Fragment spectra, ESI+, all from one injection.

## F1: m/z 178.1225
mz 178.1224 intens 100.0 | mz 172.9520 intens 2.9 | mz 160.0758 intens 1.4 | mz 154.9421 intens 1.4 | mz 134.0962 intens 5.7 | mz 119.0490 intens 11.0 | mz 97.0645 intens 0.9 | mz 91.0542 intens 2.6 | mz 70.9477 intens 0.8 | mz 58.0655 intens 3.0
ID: The ion is C11H16NO+. Confidence 1.00. tR 0.5 min.
Peak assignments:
178.1224 C11H16NO+ (precursor)
134.0962 C9H12N+ (C2H4O lost)
119.0490 C8H7O+ (C3H9N lost)
97.0645 C6H9O+ (C5H7N lost)
91.0542 C7H7+ (C4H9NO lost)
58.0655 C3H8N+ (C8H8O lost)
Ranked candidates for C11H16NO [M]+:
(2-formylphenyl)methyl-trimethylazanium, C[N+](C)(C)Cc1ccccc1C=O, p=0.25
[(E)-2-(4-hydroxyphenyl)ethenyl]-trimethylazanium, C[N+](C)(C)C=Cc1ccc(O)cc1, p=0.06
trimethyl(phenacyl)azanium, C[N+](C)(C)CC(=O)c1ccccc1, p=0.05
trimethyl-(4-methylbenzoyl)azanium, Cc1ccc(C(=O)[N+](C)(C)C)cc1, p=0.04
not listed, p=0.60

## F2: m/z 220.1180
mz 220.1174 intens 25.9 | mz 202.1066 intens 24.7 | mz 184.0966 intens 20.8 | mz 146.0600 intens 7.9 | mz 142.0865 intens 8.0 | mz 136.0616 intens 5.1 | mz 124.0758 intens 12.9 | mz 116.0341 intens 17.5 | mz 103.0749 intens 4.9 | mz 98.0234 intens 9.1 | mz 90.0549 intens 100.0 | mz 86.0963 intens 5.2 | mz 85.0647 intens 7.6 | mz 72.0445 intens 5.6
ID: [M+H]+ of pantothenic acid (C9H17NO5); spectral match. C(CNC(=O)C(O)C(C)(C)CO)C(=O)O. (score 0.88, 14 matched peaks). tR 0.5 min.
Peak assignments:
220.1174 C9H18NO5+ (precursor)
202.1066 C9H16NO4+ (H2O lost)
184.0966 C9H14NO3+ (2 H2O lost)
142.0865 C7H12NO2+ (C2H6O3 lost)
124.0758 C7H10NO+ (C2H8O4 lost)
116.0341 C4H6NO3+ from *C(=O)NCCC(=O)O
103.0749 C5H11O2+ from *C(O)C(C)(C)CO
98.0234 C4H4NO2+ (C5H14O3 lost)
90.0549 C3H8NO2+ (C6H10O3 lost)
86.0963 C5H12N+ (C4H6O5 lost)
85.0647 C5H9O+ (C4H9NO4 lost)
72.0445 C3H6NO+ (C6H12O4 lost)

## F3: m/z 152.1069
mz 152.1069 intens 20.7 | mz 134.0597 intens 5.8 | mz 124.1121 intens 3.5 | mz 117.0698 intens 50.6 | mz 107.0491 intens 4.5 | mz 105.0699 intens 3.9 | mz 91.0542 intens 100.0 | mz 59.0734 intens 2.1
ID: The ion is C9H14NO+. Likely class: Benzene and substituted derivatives. Confidence 1.00. tR 0.6 min.
Peak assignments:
152.1069 C9H14NO+ (precursor)
117.0698 C9H9+ (H2O + NH3 lost)
107.0491 C7H7O+ (C2H7N lost)
91.0542 C7H7+ (C2H7NO lost)

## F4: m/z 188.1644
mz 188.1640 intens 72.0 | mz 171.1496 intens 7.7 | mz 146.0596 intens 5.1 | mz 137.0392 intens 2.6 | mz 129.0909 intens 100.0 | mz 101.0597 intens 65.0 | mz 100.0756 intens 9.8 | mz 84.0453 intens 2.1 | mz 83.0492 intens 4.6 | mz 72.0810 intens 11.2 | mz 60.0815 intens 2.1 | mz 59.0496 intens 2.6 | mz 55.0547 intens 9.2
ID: The ion is C10H22NO2+. Confidence 0.99. tR 0.6 min.
Peak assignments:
188.1640 C10H22NO2+ (precursor)
129.0909 C7H13O2+ (C3H9N lost)
101.0597 C5H9O2+ (C5H13N lost)
100.0756 C5H10NO+ (C5H12O lost)
83.0492 C5H7O+ (C5H15NO lost)
72.0810 C4H10N+ (C6H12O2 lost)
55.0547 C4H7+ (C6H15NO2 lost)

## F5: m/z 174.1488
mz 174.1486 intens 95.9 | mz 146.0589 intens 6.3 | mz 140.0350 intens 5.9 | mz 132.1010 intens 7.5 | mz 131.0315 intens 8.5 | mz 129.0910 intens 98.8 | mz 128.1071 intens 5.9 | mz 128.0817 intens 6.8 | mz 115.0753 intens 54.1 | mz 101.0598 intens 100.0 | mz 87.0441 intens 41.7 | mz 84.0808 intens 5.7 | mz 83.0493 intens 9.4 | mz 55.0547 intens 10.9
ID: The ion is C9H20NO2+. Confidence 0.99. tR 0.7 min.
Peak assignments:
174.1486 C9H20NO2+ (precursor)
132.1010 C6H14NO2+ (C3H6 lost)
129.0910 C7H13O2+ (C2H7N lost)
128.1071 C7H14NO+ (C2H6O lost)
115.0753 C6H11O2+ (C3H9N lost)
101.0598 C5H9O2+ (C4H11N lost)
87.0441 C4H7O2+ (C5H13N lost)
84.0808 C5H10N+ (C4H10O2 lost)
83.0493 C5H7O+ (C4H13NO lost)
55.0547 C4H7+ (C5H13NO2 lost)

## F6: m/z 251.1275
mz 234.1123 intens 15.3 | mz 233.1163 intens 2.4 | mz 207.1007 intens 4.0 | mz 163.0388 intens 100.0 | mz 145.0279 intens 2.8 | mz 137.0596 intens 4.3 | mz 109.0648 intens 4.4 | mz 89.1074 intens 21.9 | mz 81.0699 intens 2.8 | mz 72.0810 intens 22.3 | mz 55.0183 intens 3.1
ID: Likely formula C14H18O4 ([M+H]+, ion C14H19O4+). Confidence 0.92. tR 0.7 min.
Peak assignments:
163.0388 C9H7O3+ (C5H12O lost)
137.0596 C8H9O2+ (C6H10O2 lost)
109.0648 C7H9O+ (C7H10O3 lost)
Ranked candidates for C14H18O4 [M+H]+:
1-(3,4-dihydroxyphenyl)-5-hydroxyoct-1-en-3-one, CCCC(O)CC(=O)C=Cc1ccc(O)c(O)c1, p=0.38
1-(3,4-dihydroxyphenyl)-8-hydroxyoct-1-en-3-one, O=C(C=Cc1ccc(O)c(O)c1)CCCCCO, p=0.03
not listed, p=0.59

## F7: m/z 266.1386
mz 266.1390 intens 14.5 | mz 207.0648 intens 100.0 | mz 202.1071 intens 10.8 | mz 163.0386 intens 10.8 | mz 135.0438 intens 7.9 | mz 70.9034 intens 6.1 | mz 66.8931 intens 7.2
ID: The ion is C14H20NO4+. Confidence 0.99. tR 0.8 min.
Peak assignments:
266.1390 C14H20NO4+ (precursor)
207.0648 C11H11O4+ (C3H9N lost)
202.1071 C9H16NO4+ (C5H4 lost)
163.0386 C9H7O3+ (C5H13NO lost)
135.0438 C8H7O2+ (C6H13NO2 lost)

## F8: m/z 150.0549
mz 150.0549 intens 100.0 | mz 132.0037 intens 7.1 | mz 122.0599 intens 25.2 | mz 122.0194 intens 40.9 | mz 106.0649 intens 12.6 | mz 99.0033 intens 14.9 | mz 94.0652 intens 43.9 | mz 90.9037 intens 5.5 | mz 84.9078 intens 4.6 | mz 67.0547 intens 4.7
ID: The ion is C8H8NO2+. Confidence 0.99. tR 0.8 min.
Peak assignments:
150.0549 C8H8NO2+ (precursor)
122.0599 C7H8NO+ (CO lost)
106.0649 C7H8N+ (CO2 lost)
94.0652 C6H8N+ (C2O2 lost)
67.0547 C5H7+ (C3HNO2 lost)
Ranked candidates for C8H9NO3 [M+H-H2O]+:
Pyridoxal, Cc1ncc(CO)c(C=O)c1O, p=0.25
not listed, p=0.75

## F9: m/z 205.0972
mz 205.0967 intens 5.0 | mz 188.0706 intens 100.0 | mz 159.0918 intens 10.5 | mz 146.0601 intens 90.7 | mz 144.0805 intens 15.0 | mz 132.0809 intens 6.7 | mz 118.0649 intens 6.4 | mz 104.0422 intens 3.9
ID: Level 2: Tryptophan | C11H12N2O2 | [M+H]+ | NC(Cc1c[nH]c2ccccc12)C(=O)O The isomer O=C(O)CNCc1c[nH]c2ccccc12 fits about as well. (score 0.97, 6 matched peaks). tR 0.8 min.
Peak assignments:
205.0967 C11H13N2O2+ (precursor)
188.0706 C11H10NO2+ (NH3 lost)
159.0918 C10H11N2+ (CH2O2 lost)
146.0601 C9H8NO+ (C2H5NO lost)
144.0805 C10H10N+ (CH3NO2 lost)
132.0809 C9H10N+ (C2H3NO2 lost)
118.0649 C8H8N+ (C3H5NO2 lost)

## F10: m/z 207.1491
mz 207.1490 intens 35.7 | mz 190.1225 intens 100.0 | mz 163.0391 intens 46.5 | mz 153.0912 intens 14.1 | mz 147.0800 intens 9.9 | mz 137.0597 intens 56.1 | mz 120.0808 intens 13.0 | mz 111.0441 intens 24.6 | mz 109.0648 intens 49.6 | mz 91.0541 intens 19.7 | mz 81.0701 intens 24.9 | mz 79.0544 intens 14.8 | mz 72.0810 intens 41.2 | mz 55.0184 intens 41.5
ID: Likely formula C12H18N2O ([M+H]+, ion C12H19N2O+). Confidence 0.99. tR 1.0 min.
Peak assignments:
207.1490 C12H19N2O+ (precursor)
190.1225 C12H16NO+ (NH3 lost)
147.0800 C10H11O+ (C2H8N2 lost)
120.0808 C8H10N+ (C4H9NO lost)
109.0648 C7H9O+ (C5H10N2 lost)
91.0541 C7H7+ (C5H12N2O lost)
81.0701 C6H9+ (C6H10N2O lost)
79.0544 C6H7+ (C6H12N2O lost)
72.0810 C4H10N+ (C8H9NO lost)
55.0184 C3H3O+ (C9H16N2 lost)
Ranked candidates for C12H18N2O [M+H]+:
N-(4-aminobutyl)-2-phenylacetamide, NCCCCNC(=O)Cc1ccccc1 (in silico), p=0.20
N-(4-aminobutyl)-4-methylbenzamide, Cc1ccc(C(=O)NCCCCN)cc1 (in silico), p=0.03
not listed, p=0.77

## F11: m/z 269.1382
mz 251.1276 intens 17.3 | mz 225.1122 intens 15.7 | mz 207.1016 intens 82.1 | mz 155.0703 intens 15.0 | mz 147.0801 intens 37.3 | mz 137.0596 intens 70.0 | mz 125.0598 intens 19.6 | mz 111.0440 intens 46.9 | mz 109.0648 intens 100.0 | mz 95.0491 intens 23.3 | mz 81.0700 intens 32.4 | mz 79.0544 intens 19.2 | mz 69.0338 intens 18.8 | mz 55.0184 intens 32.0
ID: The ion is C14H21O5+. Confidence 0.97. tR 1.1 min.
Peak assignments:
251.1276 C14H19O4+ (H2O lost)
225.1122 C12H17O4+ (C2H4O lost)
207.1016 C12H15O3+ (C2H6O2 lost)
155.0703 C8H11O3+ (C6H10O2 lost)
147.0801 C10H11O+ (C4H10O4 lost)
137.0596 C8H9O2+ (C6H12O3 lost)
125.0598 C7H9O2+ (C7H12O3 lost)
111.0440 C6H7O2+ (C8H14O3 lost)
109.0648 C7H9O+ (C7H12O4 lost)
95.0491 C6H7O+ (C8H14O4 lost)
81.0700 C6H9+ (C8H12O5 lost)
79.0544 C6H7+ (C8H14O5 lost)
69.0338 C4H5O+
55.0184 C3H3O+

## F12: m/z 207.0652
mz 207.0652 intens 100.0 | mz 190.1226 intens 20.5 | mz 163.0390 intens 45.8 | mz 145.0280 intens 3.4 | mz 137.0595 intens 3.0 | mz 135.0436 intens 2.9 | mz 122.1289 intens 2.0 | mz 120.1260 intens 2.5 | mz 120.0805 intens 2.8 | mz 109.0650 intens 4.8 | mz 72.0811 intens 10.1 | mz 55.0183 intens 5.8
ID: The ion is C11H11O4+. Confidence 1.00. tR 1.2 min.
Peak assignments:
207.0652 C11H11O4+ (precursor)
163.0390 C9H7O3+ (C2H4O lost)
145.0280 C9H5O2+ (C2H6O2 lost)
137.0595 C8H9O2+ (C3H2O2 lost)
135.0436 C8H7O2+ (C3H4O2 lost)
109.0650 C7H9O+ (C4H2O3 lost)
55.0183 C3H3O+ (C8H8O3 lost)

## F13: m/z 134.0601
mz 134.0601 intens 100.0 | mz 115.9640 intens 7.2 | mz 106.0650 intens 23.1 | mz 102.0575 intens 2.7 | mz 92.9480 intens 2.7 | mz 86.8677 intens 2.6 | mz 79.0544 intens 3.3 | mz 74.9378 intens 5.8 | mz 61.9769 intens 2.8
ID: The ion is C8H8NO+. Confidence 0.99. tR 1.4 min.
Peak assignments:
134.0601 C8H8NO+ (precursor)
106.0650 C7H8N+ (CO lost)
79.0544 C6H7+ (C2HNO lost)

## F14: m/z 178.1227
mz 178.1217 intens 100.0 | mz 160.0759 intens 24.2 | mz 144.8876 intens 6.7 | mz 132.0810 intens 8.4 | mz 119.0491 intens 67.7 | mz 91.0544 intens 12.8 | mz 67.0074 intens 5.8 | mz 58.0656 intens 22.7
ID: The ion is C11H16NO+. Confidence 0.99. tR 1.8 min.
Peak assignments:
178.1217 C11H16NO+ (precursor)
132.0810 C9H10N+ (C2H6O lost)
119.0491 C8H7O+ (C3H9N lost)
91.0544 C7H7+ (C4H9NO lost)
58.0656 C3H8N+ (C8H8O lost)
Ranked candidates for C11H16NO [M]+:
trimethyl(phenacyl)azanium, C[N+](C)(C)CC(=O)c1ccccc1, p=0.19
[(E)-2-(4-hydroxyphenyl)ethenyl]-trimethylazanium, C[N+](C)(C)C=Cc1ccc(O)cc1, p=0.06
trimethyl-(4-methylbenzoyl)azanium, Cc1ccc(C(=O)[N+](C)(C)C)cc1, p=0.06
(2-formylphenyl)methyl-trimethylazanium, C[N+](C)(C)Cc1ccccc1C=O, p=0.04
not listed, p=0.65

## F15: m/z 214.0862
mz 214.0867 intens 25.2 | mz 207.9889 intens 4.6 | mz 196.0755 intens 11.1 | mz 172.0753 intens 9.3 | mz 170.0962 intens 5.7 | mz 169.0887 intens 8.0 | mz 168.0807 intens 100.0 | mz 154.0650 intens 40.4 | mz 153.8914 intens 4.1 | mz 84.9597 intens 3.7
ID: Likely formula C13H11NO2 ([M+H]+, ion C13H12NO2+). Confidence 0.72. tR 1.9 min.
Peak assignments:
214.0867 C13H12NO2+ (precursor)
196.0755 C13H10NO+ (H2O lost)
172.0753 C11H10NO+ (C2H2O lost)
170.0962 C12H12N+ (CO2 lost)
168.0807 C12H10N+ (CH2O2 lost)
154.0650 C11H8N+ (C2H4O2 lost)

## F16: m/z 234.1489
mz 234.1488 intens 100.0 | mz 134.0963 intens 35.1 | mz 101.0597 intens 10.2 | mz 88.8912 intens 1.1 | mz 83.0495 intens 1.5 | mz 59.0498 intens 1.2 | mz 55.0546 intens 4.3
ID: The ion is C14H20NO2+. Confidence 1.00. tR 1.9 min.
Peak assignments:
234.1488 C14H20NO2+ (precursor)
134.0963 C9H12N+ (C5H8O2 lost)
101.0597 C5H9O2+ (C9H11N lost)
83.0495 C5H7O+ (C9H13NO lost)
55.0546 C4H7+ (C10H13NO2 lost)
Ranked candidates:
O=C(O)CCCC[n+]1ccc2c(c1)CCCC2 as [M]+ (in silico), p=0.08
4-(3,4-dihydro-1H-isoquinolin-2-yl)pentanoic acid, CC(CCC(=O)O)N1CCc2ccccc2C1 as [M+H]+, p=0.03
O=C(O)CCCC[n+]1cccc2c1CCCC2 as [M]+ (in silico), p=0.03
not listed, p=0.86

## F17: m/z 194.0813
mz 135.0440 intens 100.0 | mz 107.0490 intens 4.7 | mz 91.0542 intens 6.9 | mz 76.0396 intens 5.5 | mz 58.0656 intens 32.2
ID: The ion is C10H12NO3+. Confidence 0.99. tR 2.0 min.
Peak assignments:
135.0440 C8H7O2+ (C2H5NO lost)
107.0490 C7H7O+ (C3H5NO2 lost)
91.0542 C7H7+ (C3H5NO3 lost)
76.0396 C2H6NO2+ (C8H6O lost)
58.0656 C3H8N+ (C7H4O3 lost)
Ranked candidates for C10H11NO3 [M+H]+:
Phenylacetylglycine, O=C(O)CNC(=O)Cc1ccccc1, p=0.22
not listed, p=0.78

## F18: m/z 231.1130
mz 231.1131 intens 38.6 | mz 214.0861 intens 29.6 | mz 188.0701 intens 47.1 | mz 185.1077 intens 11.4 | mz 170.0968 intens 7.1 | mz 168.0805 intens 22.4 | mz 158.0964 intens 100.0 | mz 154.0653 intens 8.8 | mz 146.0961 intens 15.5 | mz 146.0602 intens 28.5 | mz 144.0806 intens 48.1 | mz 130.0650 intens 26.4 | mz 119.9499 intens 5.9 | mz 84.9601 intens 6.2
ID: Neutral formula C13H14N2O2 ([M+H]+); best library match Tetrahydroharman-3-carboxylic acid, SMILES c1cccc2c3c([nH]c12)C(C)NC(C(=O)O)C3. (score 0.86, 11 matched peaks). tR 2.1 min.
Peak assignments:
231.1131 C13H15N2O2+ (precursor)
214.0861 C13H12NO2+ (NH3 lost)
188.0701 C11H10NO2+ (C2H5N lost)
185.1077 C12H13N2+ (CH2O2 lost)
170.0968 C12H12N+ (CH3NO2 lost)
168.0805 C12H10N+ (CH5NO2 lost)
158.0964 C11H12N+ (C2H3NO2 lost)
154.0653 C11H8N+ (C2H7NO2 lost)
146.0602 C9H8NO+ (C4H7NO lost)
144.0806 C10H10N+ (C3H5NO2 lost)
130.0650 C9H8N+ indolylmethyl (quinolinium)

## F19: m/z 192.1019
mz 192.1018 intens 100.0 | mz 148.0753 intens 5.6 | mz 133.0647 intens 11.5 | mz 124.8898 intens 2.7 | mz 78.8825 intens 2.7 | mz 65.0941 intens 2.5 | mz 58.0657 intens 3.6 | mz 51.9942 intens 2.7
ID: The ion is C11H14NO2+. Confidence 0.97. tR 2.1 min.
Peak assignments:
192.1018 C11H14NO2+ (precursor)
148.0753 C9H10NO+ (C2H4O lost)
133.0647 C9H9O+ (C2H5NO lost)
58.0657 C3H8N+ (C8H6O2 lost)
51.9942 C3O+•

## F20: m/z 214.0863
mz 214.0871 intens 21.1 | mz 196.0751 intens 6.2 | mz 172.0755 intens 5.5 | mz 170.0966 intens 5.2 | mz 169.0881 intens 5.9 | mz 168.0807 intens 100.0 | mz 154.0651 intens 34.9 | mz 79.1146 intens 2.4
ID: Likely formula C13H11NO2 ([M+H]+, ion C13H12NO2+). Confidence 0.72. tR 2.3 min.
Peak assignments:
214.0871 C13H12NO2+ (precursor)
196.0751 C13H10NO+ (H2O lost)
172.0755 C11H10NO+ (C2H2O lost)
170.0966 C12H12N+ (CO2 lost)
168.0807 C12H10N+ (CH2O2 lost)
154.0651 C11H8N+ (C2H4O2 lost)

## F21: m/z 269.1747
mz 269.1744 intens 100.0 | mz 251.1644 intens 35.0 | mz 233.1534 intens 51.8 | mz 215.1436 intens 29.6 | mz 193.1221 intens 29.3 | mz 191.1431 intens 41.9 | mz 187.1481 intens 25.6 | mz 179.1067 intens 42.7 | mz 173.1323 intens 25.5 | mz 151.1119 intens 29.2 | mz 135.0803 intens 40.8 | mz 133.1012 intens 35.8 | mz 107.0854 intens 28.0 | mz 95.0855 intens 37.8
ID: Likely formula C15H24O4 ([M+H]+, ion C15H25O4+). Confidence 0.88. tR 2.3 min.
Peak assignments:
269.1744 C15H25O4+ (precursor)
251.1644 C15H23O3+ (H2O lost)
233.1534 C15H21O2+ (2 H2O lost)
215.1436 C15H19O+ (3 H2O lost)
193.1221 C12H17O2+ (C3H8O2 lost)
191.1431 C13H19O+ (C2H6O3 lost)
187.1481 C14H19+ (CH6O4 lost)
179.1067 C11H15O2+ (C4H10O2 lost)
173.1323 C13H17+ (C2H8O4 lost)
151.1119 C10H15O+ (C5H10O3 lost)
135.0803 C9H11O+ (C6H14O3 lost)
133.1012 C10H13+ (C5H12O4 lost)
107.0854 C8H11+ (C7H14O4 lost)
95.0855 C7H11+ (C8H14O4 lost)
Ranked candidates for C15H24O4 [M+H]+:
Deoxydihydro-artemisinin, CC1CCC2C(C)C(O)OC3OC4(C)CCC1C32O4, p=0.10
CC1CCC2C(C)COC3OC4(C)CCC1C32OO4, p=0.03
not listed, p=0.87

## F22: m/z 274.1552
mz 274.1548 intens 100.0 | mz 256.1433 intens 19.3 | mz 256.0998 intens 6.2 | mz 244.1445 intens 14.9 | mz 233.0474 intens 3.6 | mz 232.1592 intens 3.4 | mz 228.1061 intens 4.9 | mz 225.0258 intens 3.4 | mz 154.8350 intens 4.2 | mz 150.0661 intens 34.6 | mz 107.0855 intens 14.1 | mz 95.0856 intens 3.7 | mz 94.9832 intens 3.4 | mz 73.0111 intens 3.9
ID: Likely formula C15H19N3O2 ([M+H]+, ion C15H20N3O2+). Confidence 0.91. tR 2.3 min.
Peak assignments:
274.1548 C15H20N3O2+ (precursor)
244.1445 C14H18N3O+ (CH2O lost)
150.0661 C7H8N3O+ (C8H12O lost)
107.0855 C8H11+ (C7H9N3O2 lost)
95.0856 C7H11+ (C8H9N3O2 lost)
Ranked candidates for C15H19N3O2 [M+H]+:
O=c1[nH]c2ccc(NC3CCOC34CCCC4)cc2[nH]1 (in silico), p=0.12
CC1(C)C(Nc2ccc3[nH]c(=O)[nH]c3c2)C2CCOC21, p=0.03
not listed, p=0.85

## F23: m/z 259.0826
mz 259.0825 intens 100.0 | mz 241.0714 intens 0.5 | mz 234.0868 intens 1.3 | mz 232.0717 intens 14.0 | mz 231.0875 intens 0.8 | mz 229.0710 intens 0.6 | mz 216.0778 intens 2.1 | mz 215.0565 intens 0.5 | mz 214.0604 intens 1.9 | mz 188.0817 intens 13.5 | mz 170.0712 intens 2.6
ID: Likely formula C12H10N4O3 ([M+H]+, ion C12H11N4O3+). Confidence 0.98. tR 2.4 min.
Peak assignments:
259.0825 C12H11N4O3+ (precursor)
232.0717 C11H10N3O3+ (HCN lost)
231.0875 C11H11N4O2+ (CO lost)
229.0710 C11H9N4O2+ (CH2O lost)
214.0604 C11H8N3O2+ (CH3NO lost)
188.0817 C10H10N3O+ (C2HNO2 lost)
170.0712 C10H8N3+ (C2H3NO3 lost)
Ranked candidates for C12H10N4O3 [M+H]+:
8-methoxy-7-methyl-1H-benzo[g]pteridine-2,4-dione, COc1cc2nc3[nH]c(=O)[nH]c(=O)c3nc2cc1C, p=0.10
11-hydroxylumichrome, Cc1cc2nc3[nH]c(=O)[nH]c(=O)c3nc2cc1CO, p=0.07
not listed, p=0.83

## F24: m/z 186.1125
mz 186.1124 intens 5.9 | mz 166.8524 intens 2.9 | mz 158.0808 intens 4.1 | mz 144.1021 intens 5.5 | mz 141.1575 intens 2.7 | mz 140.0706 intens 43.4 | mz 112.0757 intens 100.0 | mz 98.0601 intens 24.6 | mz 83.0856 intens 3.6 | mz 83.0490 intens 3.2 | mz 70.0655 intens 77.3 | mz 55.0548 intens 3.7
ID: The ion is C9H16NO3+. Confidence 0.99. tR 2.4 min.
Peak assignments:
186.1124 C9H16NO3+ (precursor)
158.0808 C7H12NO3+ (C2H4 lost)
144.1021 C7H14NO2+ (C2H2O lost)
140.0706 C7H10NO2+ (C2H6O lost)
112.0757 C6H10NO+ (C3H6O2 lost)
98.0601 C5H8NO+ (C4H8O2 lost)
70.0655 C4H8N+ (C5H8O3 lost)

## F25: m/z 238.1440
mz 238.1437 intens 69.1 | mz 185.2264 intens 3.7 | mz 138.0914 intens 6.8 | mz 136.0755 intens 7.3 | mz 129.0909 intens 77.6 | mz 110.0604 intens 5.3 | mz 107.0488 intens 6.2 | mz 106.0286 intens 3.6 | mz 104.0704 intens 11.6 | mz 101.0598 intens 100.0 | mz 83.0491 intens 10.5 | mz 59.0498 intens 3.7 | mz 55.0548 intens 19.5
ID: The ion is C13H20NO3+. Confidence 0.99. tR 2.5 min.
Peak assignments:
238.1437 C13H20NO3+ (precursor)
138.0914 C8H12NO+ (C5H8O2 lost)
136.0755 C8H10NO+ (C5H10O2 lost)
129.0909 C7H13O2+ (C6H7NO lost)
110.0604 C6H8NO+ (C7H12O2 lost)
107.0488 C7H7O+ (C6H13NO2 lost)
104.0704 C4H10NO2+ (C9H10O lost)
101.0598 C5H9O2+ (C8H11NO lost)
83.0491 C5H7O+ (C8H13NO2 lost)
55.0548 C4H7+ (C9H13NO3 lost)

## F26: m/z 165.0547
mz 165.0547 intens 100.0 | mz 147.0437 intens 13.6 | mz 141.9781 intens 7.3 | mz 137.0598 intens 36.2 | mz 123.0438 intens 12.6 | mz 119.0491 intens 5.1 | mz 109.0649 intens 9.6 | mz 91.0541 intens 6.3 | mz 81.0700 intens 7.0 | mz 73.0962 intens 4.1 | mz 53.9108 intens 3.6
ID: The ion is C9H9O3+. Confidence 1.00. tR 2.5 min.
Peak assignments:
165.0547 C9H9O3+ (precursor)
147.0437 C9H7O2+ (H2O lost)
137.0598 C8H9O2+ (CO lost)
123.0438 C7H7O2+ (C2H2O lost)
119.0491 C8H7O+ (CH2O2 lost)
109.0649 C7H9O+ (C2O2 lost)
91.0541 C7H7+ (C2H2O3 lost)
81.0700 C6H9+ (C3O3 lost)

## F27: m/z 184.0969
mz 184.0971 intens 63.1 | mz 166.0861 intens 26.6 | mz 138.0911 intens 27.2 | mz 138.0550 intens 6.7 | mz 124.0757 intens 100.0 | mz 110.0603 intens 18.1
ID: Likely formula C9H13NO3 ([M+H]+, ion C9H14NO3+). Confidence 0.93. tR 2.5 min.
Peak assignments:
184.0971 C9H14NO3+ (precursor)
166.0861 C9H12NO2+ (H2O lost)
138.0911 C8H12NO+ (CH2O2 lost)
138.0550 C7H8NO2+ (C2H6O lost)
124.0757 C7H10NO+ (C2H4O2 lost)
110.0603 C6H8NO+ (C3H6O2 lost)

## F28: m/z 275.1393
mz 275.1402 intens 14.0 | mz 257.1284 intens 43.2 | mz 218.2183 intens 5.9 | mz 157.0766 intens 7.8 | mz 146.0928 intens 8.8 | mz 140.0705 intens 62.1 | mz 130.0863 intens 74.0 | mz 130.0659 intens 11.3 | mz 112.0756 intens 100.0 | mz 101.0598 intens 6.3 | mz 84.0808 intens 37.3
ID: Likely formula C15H18N2O3 ([M+H]+, ion C15H19N2O3+). Confidence 0.96. tR 2.5 min.
Peak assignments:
275.1402 C15H19N2O3+ (precursor)
257.1284 C15H17N2O2+ (H2O lost)
157.0766 C10H9N2+ (C5H10O3 lost)
140.0705 C7H10NO2+ (C8H9NO lost)
130.0863 C6H12NO2+ (C9H7NO lost)
130.0659 C9H8N+ (C6H11NO3 lost)
112.0756 C6H10NO+ (C9H9NO2 lost)
101.0598 C5H9O2+ (C10H10N2O lost)
84.0808 C5H10N+ (C10H9NO3 lost)
Ranked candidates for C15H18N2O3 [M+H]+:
O=C(O)CCCCNCC(=O)c1c[nH]c2ccccc12 (in silico), p=0.10
not listed, p=0.90

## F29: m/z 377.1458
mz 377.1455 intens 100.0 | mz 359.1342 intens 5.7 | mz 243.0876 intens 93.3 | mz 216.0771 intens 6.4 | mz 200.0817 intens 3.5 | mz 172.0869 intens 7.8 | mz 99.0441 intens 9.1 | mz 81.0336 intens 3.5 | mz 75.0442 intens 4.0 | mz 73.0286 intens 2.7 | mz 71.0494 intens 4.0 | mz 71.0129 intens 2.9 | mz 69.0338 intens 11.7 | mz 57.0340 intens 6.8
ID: Putatively Riboflavin (C17H20N4O6, [M+H]+): Cc1cc2nc3c(=O)[nH]c(=O)nc-3n(CC(O)C(O)C(O)CO)c2cc1C. tR 2.5 min.
Peak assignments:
377.1455 C17H21N4O6+ (precursor)
359.1342 C17H19N4O5+ (H2O lost)
243.0876 C12H11N4O2+ from *n1c2nc(=O)[nH]c(=O)c-2nc2cc(C)c(C)cc21
216.0771 C11H10N3O2+ (C6H11NO4 lost)
200.0817 C11H10N3O+ (C6H11NO5 lost)
172.0869 C10H10N3+
99.0441 C5H7O2+
81.0336 C5H5O+
75.0442 C3H7O2+
73.0286 C3H5O2+
71.0494 C4H7O+
71.0129 C3H3O2+
69.0338 C4H5O+
57.0340 C3H5O+

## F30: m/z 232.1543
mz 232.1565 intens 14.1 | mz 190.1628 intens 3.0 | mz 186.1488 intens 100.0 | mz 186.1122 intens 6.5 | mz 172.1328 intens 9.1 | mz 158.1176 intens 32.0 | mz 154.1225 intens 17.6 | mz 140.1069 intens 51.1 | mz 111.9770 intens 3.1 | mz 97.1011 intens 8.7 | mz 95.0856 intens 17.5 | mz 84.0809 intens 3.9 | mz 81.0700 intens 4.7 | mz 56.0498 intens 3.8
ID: The ion is C11H22NO4+. Confidence 1.00. tR 2.6 min.
Peak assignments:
232.1565 C11H22NO4+ (precursor)
186.1488 C10H20NO2+ (CH2O2 lost)
186.1122 C9H16NO3+ (C2H6O lost)
172.1328 C9H18NO2+ (C2H4O2 lost)
158.1176 C8H16NO2+ (C3H6O2 lost)
154.1225 C9H16NO+ (C2H6O3 lost)
140.1069 C8H14NO+ (C3H8O3 lost)
97.1011 C7H13+ (C4H9NO4 lost)
95.0856 C7H11+ (C4H11NO4 lost)
81.0700 C6H9+ (C5H13NO4 lost)

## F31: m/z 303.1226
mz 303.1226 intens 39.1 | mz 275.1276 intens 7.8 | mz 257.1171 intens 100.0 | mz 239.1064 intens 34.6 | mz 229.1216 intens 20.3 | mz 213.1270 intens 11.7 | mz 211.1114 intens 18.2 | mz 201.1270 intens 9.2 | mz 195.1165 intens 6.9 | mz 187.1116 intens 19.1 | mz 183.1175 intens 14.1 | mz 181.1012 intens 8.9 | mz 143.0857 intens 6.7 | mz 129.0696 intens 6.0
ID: The ion is C17H19O5+. Confidence 1.00. tR 2.6 min.
Peak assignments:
303.1226 C17H19O5+ (precursor)
275.1276 C16H19O4+ (CO lost)
257.1171 C16H17O3+ (CH2O2 lost)
239.1064 C16H15O2+ (CH2O2 + H2O lost)
229.1216 C15H17O2+ (C2H2O3 lost)
213.1270 C15H17O+ (C2H2O4 lost)
211.1114 C15H15O+ (C2H4O4 lost)
201.1270 C14H17O+ (C3H2O4 lost)
195.1165 C15H15+ (C2H4O5 lost)
187.1116 C13H15O+ (C4H4O4 lost)
183.1175 C14H15+ (C3H4O5 lost)
181.1012 C14H13+ (C3H6O5 lost)
143.0857 C11H11+ (C6H8O5 lost)
129.0696 C10H9+ (C7H10O5 lost)

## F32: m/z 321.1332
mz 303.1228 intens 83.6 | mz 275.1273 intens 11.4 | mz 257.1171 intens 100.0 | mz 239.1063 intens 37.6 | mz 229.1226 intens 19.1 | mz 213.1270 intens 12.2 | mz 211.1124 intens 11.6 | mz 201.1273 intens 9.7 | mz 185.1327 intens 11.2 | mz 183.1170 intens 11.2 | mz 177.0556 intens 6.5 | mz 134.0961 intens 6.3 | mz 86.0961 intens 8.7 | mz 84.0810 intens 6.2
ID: Likely formula C17H20O6 ([M+H]+, ion C17H21O6+). Confidence 0.96. tR 2.6 min.
Peak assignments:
303.1228 C17H19O5+ (H2O lost)
275.1273 C16H19O4+ (CH2O2 lost)
257.1171 C16H17O3+ (CH2O2 + H2O lost)
239.1063 C16H15O2+ (CH6O4 lost)
229.1226 C15H17O2+ (C2H4O4 lost)
213.1270 C15H17O+ (C2H4O5 lost)
211.1124 C15H15O+ (C2H6O5 lost)
201.1273 C14H17O+ (C3H4O5 lost)
185.1327 C14H17+ (C3H4O6 lost)
183.1170 C14H15+ (C3H6O6 lost)
Ranked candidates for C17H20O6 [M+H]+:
CC12C(=O)OC3CC4=C(O)C(=O)CCC4C4(CCC1(O)OC4)C32, p=0.07
CCC1OC(=O)C2=C1CC1OC(=O)C3(C)C(O)C4OC4C2(C)C13, p=0.04
not listed, p=0.89

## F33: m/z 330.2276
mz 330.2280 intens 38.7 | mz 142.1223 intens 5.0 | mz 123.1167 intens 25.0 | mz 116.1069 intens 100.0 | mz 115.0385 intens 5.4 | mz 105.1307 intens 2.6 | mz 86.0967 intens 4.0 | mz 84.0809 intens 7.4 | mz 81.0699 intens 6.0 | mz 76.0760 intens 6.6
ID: Likely formula C17H31NO5 ([M+H]+, ion C17H32NO5+). Confidence 0.97. tR 2.6 min.
Peak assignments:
330.2280 C17H32NO5+ (precursor)
142.1223 C8H16NO+ (C9H16O4 lost)
123.1167 C9H15+
116.1069 C6H14NO+
115.0385 C5H7O3+
86.0967 C5H12N+
84.0809 C5H10N+
81.0699 C6H9+
76.0760 C3H10NO+
Ranked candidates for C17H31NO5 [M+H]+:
COCCN1C(C)(C)CC(OC(=O)CCCC(=O)O)CC1(C)C (in silico), p=0.09
COCCN1C(C)(C)CC(OC(=O)CCC(=O)OC)CC1(C)C (in silico), p=0.06
not listed, p=0.85

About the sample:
Source given for the study: environmental samples
Acquired on: Q Exactive
Method: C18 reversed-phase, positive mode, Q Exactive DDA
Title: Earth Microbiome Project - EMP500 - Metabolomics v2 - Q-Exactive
